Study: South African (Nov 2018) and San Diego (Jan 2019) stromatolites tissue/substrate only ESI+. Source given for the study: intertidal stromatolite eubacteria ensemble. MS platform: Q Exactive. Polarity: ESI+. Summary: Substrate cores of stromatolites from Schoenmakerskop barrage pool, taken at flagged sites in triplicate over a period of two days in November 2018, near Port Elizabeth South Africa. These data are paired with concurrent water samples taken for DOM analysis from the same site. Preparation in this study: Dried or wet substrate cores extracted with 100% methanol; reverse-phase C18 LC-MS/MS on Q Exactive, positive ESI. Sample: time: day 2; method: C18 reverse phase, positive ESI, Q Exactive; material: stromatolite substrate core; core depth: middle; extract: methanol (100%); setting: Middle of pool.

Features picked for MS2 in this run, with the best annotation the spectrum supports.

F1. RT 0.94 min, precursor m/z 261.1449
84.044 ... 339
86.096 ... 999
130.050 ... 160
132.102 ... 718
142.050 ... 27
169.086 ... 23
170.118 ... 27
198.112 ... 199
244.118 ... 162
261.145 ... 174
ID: Neutral losses: H3N (ammonia) to 244.118, C5H7NO3 (pyroglutamic acid) to 132.102. Characteristic ions: 86.096 leucine/isoleucine immonium. gamma-Glutamylleucine, C11H20N2O5, [M+H]+, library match (level 2). SMILES CC(C)CC(NC(=O)CCC(N)C(=O)O)C(=O)O Isomers are not excluded.

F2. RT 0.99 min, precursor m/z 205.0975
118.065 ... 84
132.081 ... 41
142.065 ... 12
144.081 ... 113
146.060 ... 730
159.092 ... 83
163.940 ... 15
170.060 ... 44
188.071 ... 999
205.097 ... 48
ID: [M+H]+ of Tryptophan (C11H12N2O2); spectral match. NC(Cc1c[nH]c2ccccc12)C(=O)O Could also be O=C(O)CNCc1c[nH]c2ccccc12.

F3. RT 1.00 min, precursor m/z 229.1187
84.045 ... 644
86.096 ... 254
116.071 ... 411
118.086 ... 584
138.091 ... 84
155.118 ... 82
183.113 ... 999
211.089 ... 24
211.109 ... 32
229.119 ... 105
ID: Peaks explained: 183.113 C9H15N2O2+, 138.091 C8H12NO+, 118.086 C5H12NO2+, 116.071 C5H10NO2+, 86.096 C5H12N+, 84.045 C4H6NO+. Level 3: C10H16N2O4 | [M+H]+ | Pyroglutamylvaline or isomer | OC(=O)C(NC(=O)C1CCC(=O)N1)C(C)C

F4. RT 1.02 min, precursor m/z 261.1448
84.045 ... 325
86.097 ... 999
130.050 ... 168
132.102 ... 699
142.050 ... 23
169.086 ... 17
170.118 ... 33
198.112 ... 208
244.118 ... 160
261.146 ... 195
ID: Fragments: 244.118 C11H18NO5+, 198.112 C10H16NO3+, 132.102 C6H14NO2+, 130.050 C5H8NO3+, 86.097 C5H12N+, 84.045 C4H6NO+. Neutral formula C11H20N2O5 ([M+H]+); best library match gamma-Glutamylleucine, SMILES CC(C)CC(NC(=O)CCC(N)C(=O)O)C(=O)O. Isomers are not excluded.

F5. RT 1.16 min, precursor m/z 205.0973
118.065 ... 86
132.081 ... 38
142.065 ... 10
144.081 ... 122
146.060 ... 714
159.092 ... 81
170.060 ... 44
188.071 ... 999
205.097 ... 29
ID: The precursor loses H3N (ammonia) to 188.071. [M+H]+ of Tryptophan (C11H12N2O2); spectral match. NC(Cc1c[nH]c2ccccc12)C(=O)O Ambiguous: O=C(O)CNCc1c[nH]c2ccccc12 fits too.

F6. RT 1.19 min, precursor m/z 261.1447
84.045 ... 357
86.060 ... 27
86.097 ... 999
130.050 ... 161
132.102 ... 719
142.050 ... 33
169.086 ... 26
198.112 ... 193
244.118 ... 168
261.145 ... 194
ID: Neutral losses: C5H7NO3 (pyroglutamic acid) to 132.102. Diagnostic: 86.097 leucine/isoleucine immonium. Level 2: gamma-Glutamylleucine | C11H20N2O5 | [M+H]+ | CC(C)CC(NC(=O)CCC(N)C(=O)O)C(=O)O Regioisomers cannot be ruled out by MS2.

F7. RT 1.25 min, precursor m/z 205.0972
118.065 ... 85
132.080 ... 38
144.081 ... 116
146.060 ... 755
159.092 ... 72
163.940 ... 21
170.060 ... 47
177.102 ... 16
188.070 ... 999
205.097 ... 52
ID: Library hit: Tryptophan; C11H12N2O2; [M+H]+; NC(Cc1c[nH]c2ccccc12)C(=O)O. Alternative with the same formula: O=C(O)CNCc1c[nH]c2ccccc12.

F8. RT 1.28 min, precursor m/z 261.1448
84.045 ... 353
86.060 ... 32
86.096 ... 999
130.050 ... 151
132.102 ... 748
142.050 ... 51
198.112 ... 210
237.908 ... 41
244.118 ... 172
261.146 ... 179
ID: Peaks explained: 132.102 C6H14NO2+, 86.096 C5H12N+, 84.045 C4H6NO+. Putatively gamma-Glutamylleucine (C11H20N2O5, [M+H]+): CC(C)CC(NC(=O)CCC(N)C(=O)O)C(=O)O Isomers are not excluded.

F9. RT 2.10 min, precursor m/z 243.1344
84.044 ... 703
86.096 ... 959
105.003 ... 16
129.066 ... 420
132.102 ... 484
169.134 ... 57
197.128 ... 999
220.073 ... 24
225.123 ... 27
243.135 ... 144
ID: Fragment formulas: 197.128 C10H17N2O2+, 169.134 C9H17N2O+, 132.102 C6H14NO2+, 129.066 C5H9N2O2+, 86.096 C5H12N+, 84.044 C4H6NO+. C11H19N2O4+; most likely C11H18N2O4 as [M+H]+. No structure assigned.
Ranked candidates for C11H18N2O4 [M+H]+: 7% 3-(5-butan-2-yl-3,6-dioxopiperazin-2-yl)propanoic acid, CCC(C)C1NC(=O)C(CCC(=O)O)NC1=O | 6% PyroglutamylIsoleucine, CCC(C)C(NC(=O)C1CCC(=O)N1)C(=O)O | 5% Pyroglutamylleucine, CC(C)CC(NC(=O)C1CCC(=O)N1)C(=O)O | 82% other

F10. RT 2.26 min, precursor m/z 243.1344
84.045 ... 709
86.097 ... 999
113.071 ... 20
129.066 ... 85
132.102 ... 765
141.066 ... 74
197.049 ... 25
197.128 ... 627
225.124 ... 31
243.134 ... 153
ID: Fragment formulas: 132.102 C6H14NO2+, 86.097 C5H12N+, 84.045 C4H6NO+. C11H19N2O4+; most likely C11H18N2O4 as [M+H]+. No structure assigned.
Ranked candidates for C11H18N2O4 [M+H]+: 7% 3-(5-butan-2-yl-3,6-dioxopiperazin-2-yl)propanoic acid, CCC(C)C1NC(=O)C(CCC(=O)O)NC1=O | 6% PyroglutamylIsoleucine, CCC(C)C(NC(=O)C1CCC(=O)N1)C(=O)O | 5% Pyroglutamylleucine, CC(C)CC(NC(=O)C1CCC(=O)N1)C(=O)O | 82% other

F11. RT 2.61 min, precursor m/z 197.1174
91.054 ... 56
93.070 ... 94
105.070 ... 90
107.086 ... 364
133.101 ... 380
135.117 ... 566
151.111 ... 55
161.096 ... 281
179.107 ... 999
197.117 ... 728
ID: Losses: H2O (water) to 179.107. Putatively Loliolide (C11H16O3, [M+H]+): CC1(C)CC(O)CC2(C)OC(=O)C=C12

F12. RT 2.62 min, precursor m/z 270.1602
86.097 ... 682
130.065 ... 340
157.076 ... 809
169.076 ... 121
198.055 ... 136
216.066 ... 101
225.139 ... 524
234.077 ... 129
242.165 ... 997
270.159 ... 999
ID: Peaks explained: 242.165 C15H20N3+, 225.139 C15H17N2+, 169.076 C11H9N2+, 157.076 C10H9N2+, 130.065 C9H8N+, 86.097 C5H12N+. Ion formula C16H20N3O+; adduct and structure open.

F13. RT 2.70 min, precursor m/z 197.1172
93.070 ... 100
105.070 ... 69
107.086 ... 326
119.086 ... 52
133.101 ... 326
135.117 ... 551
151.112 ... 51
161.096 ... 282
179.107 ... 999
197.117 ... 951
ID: Neutral losses: H2O (water) to 179.107, H4O2 (two waters) to 161.096. Loliolide, C11H16O3, [M+H]+, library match (level 2). SMILES CC1(C)CC(O)CC2(C)OC(=O)C=C12

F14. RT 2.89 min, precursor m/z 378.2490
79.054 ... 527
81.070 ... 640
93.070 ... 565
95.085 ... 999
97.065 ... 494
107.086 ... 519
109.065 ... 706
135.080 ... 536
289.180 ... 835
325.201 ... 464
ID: Fragments: 289.180 C18H25O3+, 95.085 C7H11+. C18H36NO7+; most likely C18H32O7 as [M+NH4]+. No structure assigned.

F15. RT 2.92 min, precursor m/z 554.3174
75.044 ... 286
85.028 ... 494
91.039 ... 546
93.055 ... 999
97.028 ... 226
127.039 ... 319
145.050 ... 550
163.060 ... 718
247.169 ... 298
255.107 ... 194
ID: Fragment formulas: 163.060 C6H11O5+, 93.055 C3H9O3+. C25H48NO12+; most likely C25H44O12 as [M+NH4]+. No structure assigned.

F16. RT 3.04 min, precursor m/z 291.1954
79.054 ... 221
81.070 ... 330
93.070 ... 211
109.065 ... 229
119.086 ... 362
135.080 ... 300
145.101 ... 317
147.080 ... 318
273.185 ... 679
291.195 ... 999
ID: Ion formula C18H27O3+; adduct and structure open.

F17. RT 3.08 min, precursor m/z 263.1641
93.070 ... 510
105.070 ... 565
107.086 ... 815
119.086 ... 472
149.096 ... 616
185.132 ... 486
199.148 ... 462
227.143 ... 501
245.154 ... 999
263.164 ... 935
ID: Fragments: 245.154 C16H21O2+, 149.096 C10H13O+, 107.086 C8H11+, 105.070 C8H9+. Ion formula C16H23O3+; adduct and structure open.

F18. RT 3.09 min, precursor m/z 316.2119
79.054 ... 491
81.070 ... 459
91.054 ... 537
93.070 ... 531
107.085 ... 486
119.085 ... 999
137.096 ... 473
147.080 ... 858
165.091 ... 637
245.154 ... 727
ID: Fragment formulas: 147.080 C10H11O+, 119.085 C9H11+. C16H30NO5+; most likely C16H26O5 as [M+NH4]+. No structure assigned.

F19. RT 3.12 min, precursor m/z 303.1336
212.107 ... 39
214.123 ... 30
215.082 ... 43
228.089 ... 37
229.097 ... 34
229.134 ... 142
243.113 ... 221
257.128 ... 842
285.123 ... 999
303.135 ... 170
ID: Peaks explained: 285.123 C16H17N2O3+, 257.128 C15H17N2O2+, 243.113 C14H15N2O2+, 229.134 C14H17N2O+. Ion formula C16H19N2O4+; adduct and structure open.

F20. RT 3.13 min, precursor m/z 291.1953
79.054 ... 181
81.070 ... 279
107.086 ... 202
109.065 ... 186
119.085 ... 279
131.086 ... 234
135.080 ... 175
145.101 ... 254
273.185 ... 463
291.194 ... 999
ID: Peaks explained: 273.185 C18H25O2+, 119.085 C9H11+, 81.070 C6H9+. Ion formula C18H27O3+; adduct and structure open.

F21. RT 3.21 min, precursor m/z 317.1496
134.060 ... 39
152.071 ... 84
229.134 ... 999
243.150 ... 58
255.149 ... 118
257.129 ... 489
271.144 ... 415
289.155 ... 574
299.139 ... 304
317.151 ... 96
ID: Fragment formulas: 289.155 C16H21N2O3+, 271.144 C16H19N2O2+, 257.129 C15H17N2O2+, 229.134 C14H17N2O+. C17H21N2O4+; most likely C17H20N2O4 as [M+H]+. No structure assigned. Class: Tetrapyrroles and derivatives.
Ranked candidates for C17H20N2O4 [M+H]+: 11% CCC1=C(C)C(=O)NC1=Cc1[nH]c(C=O)c(CCC(=O)O)c1C (in silico) | 5% CCC1=C(C)C(=Cc2[nH]c(C=O)c(CCC(=O)O)c2C)NC1=O (in silico) | 84% other

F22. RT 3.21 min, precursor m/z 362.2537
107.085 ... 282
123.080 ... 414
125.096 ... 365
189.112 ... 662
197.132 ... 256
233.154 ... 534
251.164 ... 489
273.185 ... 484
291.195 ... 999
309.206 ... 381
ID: Fragment formulas: 291.195 C18H27O3+, 189.112 C9H17O4+. C18H36NO6+; most likely C18H32O6 as [M+NH4]+. No structure assigned.
Ranked candidates for C18H32O6 [M+NH4]+: 6% FA 18:2+4O, CCC(O)C1CC(O)C(C=CC(O)CCCCCCCC(=O)O)O1 | 5% delta14-10-PhytoF, CCC(O)C=CC1OC(C(O)CCCCCCCC(=O)O)CC1O | 4% delta14-9-PhytoF, CCC(O)C=CC(O)C1CC(O)C(CCCCCCCC(=O)O)O1 | 3% delta10-13-PhytoF, CCC1OC(C(O)C=CC(O)CCCCCCCC(=O)O)CC1O | 82% other

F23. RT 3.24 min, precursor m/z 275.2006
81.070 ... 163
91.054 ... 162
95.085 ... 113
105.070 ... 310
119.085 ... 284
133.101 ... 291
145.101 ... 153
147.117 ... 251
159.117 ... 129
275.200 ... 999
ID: Fragments: 147.117 C11H15+, 133.101 C10H13+, 119.085 C9H11+, 105.070 C8H9+. Ion formula C18H27O2+; adduct and structure open.

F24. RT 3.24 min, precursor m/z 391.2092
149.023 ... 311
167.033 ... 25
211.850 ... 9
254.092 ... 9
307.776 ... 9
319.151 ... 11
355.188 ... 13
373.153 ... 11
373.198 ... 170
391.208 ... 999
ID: Main product ions: 373.198 C20H30NaO5+, 167.033 C8H7O4+, 149.023 C8H5O3+. C20H32NaO6+; most likely C20H32O6 as [M+Na]+. No structure assigned.

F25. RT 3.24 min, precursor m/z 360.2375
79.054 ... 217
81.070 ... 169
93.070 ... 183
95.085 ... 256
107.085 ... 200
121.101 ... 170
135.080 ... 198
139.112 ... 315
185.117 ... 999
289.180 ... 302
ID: Main product ions: 289.180 C18H25O3+, 185.117 C10H17O3+, 139.112 C9H15O+, 95.085 C7H11+. C18H34NO6+; most likely C18H30O6 as [M+NH4]+. No structure assigned.

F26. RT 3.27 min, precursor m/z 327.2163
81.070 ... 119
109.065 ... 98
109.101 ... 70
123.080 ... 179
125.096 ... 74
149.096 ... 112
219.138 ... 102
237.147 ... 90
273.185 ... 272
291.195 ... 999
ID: Fragment formulas: 291.195 C18H27O3+, 273.185 C18H25O2+. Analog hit: FA 18:2;O3 | [M+H-H2O]+ | delta +15.9949 | +O. That gives C18H31O5+. The scaffold is a hypothesis.

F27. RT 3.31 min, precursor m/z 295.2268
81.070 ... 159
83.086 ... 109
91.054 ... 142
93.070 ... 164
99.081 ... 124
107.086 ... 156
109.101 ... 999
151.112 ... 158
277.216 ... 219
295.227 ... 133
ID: Fragments: 277.216 C18H29O2+, 109.101 C8H13+. Ion formula C18H31O3+; adduct and structure open.

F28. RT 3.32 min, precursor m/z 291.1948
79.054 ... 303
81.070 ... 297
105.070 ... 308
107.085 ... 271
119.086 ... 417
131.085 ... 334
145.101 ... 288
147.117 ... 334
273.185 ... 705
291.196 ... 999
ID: Assigned ions: 273.185 C18H25O2+, 147.117 C11H15+, 119.086 C9H11+. Ion formula C18H27O3+; adduct and structure open.

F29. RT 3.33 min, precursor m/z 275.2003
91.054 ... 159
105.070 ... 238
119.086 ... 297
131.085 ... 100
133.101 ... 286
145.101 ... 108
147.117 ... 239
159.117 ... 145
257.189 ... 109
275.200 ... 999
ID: Peaks explained: 147.117 C11H15+, 133.101 C10H13+, 119.086 C9H11+. Ion formula C18H27O2+; adduct and structure open. Class: Fatty Acyls.

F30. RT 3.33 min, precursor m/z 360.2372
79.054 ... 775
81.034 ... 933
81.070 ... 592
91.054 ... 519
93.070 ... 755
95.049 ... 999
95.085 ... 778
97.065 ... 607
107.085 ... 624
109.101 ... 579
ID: C18H34NO6+; most likely C18H30O6 as [M+NH4]+. No structure assigned.

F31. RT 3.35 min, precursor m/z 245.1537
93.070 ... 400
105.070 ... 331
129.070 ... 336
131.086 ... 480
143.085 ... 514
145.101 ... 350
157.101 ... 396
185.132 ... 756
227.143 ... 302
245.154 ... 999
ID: Fragments: 185.132 C14H17+, 143.085 C11H11+, 131.086 C10H11+, 93.070 C7H9+. Ion formula C16H21O2+; adduct and structure open.

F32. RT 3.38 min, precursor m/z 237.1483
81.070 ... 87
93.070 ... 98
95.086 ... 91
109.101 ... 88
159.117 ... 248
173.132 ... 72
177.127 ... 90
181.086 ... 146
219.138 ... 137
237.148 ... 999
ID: Assigned ions: 219.138 C14H19O2+, 181.086 C10H13O3+, 177.127 C12H17O+, 159.117 C12H15+, 95.086 C7H11+, 93.070 C7H9+. C14H21O3+; most likely C14H20O3 as [M+H]+. No structure assigned.

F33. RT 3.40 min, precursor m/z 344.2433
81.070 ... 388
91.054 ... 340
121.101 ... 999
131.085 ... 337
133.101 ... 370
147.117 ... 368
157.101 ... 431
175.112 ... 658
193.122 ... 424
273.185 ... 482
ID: Assigned ions: 273.185 C18H25O2+, 175.112 C12H15O+, 157.101 C12H13+, 147.117 C11H15+, 133.101 C10H13+, 81.070 C6H9+. C18H34NO5+; most likely C18H30O5 as [M+NH4]+. No structure assigned.

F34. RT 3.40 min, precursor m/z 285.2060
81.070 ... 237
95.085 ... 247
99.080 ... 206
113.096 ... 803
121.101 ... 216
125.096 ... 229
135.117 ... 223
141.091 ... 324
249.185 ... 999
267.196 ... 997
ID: C16H29O4+; most likely C16H28O4 as [M+H]+. No structure assigned.

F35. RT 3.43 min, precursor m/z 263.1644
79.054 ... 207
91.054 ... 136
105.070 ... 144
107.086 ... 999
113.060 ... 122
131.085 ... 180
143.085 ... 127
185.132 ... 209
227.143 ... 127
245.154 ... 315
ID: Peaks explained: 245.154 C16H21O2+, 185.132 C14H17+, 107.086 C8H11+, 79.054 C6H7+. Ion formula C16H23O3+; adduct and structure open.

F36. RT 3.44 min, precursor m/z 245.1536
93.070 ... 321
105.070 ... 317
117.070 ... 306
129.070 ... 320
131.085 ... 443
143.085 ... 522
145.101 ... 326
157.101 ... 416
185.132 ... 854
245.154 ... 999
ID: Ion formula C16H21O2+; adduct and structure open.

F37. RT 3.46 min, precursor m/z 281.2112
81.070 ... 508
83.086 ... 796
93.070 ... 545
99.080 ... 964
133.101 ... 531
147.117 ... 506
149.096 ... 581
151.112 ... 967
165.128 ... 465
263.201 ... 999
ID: Main product ions: 263.201 C17H27O2+, 151.112 C10H15O+, 149.096 C10H13O+, 83.086 C6H11+. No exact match. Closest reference: 8-[3-oxo-2-[(E)-pent-2-enyl]cyclopenten-1-yl]octanoic acid, CCC=CCC1=C(CCCCCCCC(=O)O)CCC1=O ([M+H]+ 293.2111), shifted by -12.0000 (-C). Likely C17H28O3, observed as [M+H]+. Treat the relationship as a lead only.

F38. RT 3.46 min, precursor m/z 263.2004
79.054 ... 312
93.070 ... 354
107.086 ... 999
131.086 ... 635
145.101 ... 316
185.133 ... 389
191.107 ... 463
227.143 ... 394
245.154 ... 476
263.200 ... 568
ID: Fragment formulas: 191.107 C12H15O2+, 131.086 C10H11+, 107.086 C8H11+. Ion formula C17H27O2+; adduct and structure open.
